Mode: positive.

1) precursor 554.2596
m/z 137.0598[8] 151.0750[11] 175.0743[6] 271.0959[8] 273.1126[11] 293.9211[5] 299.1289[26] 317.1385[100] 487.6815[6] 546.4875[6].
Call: Ion formula C27H40NO11+; adduct and structure open. Confidence 0.91. RT = 3.8 min.
Peak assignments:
137.0598: C8H9O2+
151.0750: C9H11O2+
271.0959: C16H15O4+
273.1126: C16H17O4+
299.1289: C18H19O4+
317.1385: C18H21O5+

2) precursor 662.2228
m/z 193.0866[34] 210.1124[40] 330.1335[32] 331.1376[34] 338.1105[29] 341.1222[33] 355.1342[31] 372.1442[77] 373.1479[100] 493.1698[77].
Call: Ion formula C35H36NO12+; adduct and structure open. Confidence 0.92. RT = 3.4 min.
Peak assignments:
193.0866: C11H13O3+
210.1124: C11H16NO3+
330.1335: C18H20NO5+
331.1376: C15H23O8+
338.1105: C27H14+•
341.1222: C16H21O8+
355.1342: C24H19O3+
372.1442: C20H22NO6+
373.1479: C17H25O9+
493.1698: C24H29O11+

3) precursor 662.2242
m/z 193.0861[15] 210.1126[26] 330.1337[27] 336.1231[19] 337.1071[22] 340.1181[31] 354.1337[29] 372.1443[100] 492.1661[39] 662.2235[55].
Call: Likely formula C35H35NO12 ([M+H]+, ion C35H36NO12+). Confidence 0.94. RT = 1.9 min.
Peak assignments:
193.0861: C11H13O3+
210.1126: C11H16NO3+
330.1337: C18H20NO5+
336.1231: C20H18NO4+
337.1071: C20H17O5+
340.1181: C19H18NO5+
354.1337: C20H20NO5+
372.1443: C20H22NO6+
492.1661: C27H26NO8+
662.2235: C35H36NO12+ precursor

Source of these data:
Source: Pinus banksiana
Mass spectrometer: Orbitrap Fusion
Setting: botanical garden, adult live plants
Material: flower
Data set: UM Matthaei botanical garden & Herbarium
Keywords: Plant peptides
Accession: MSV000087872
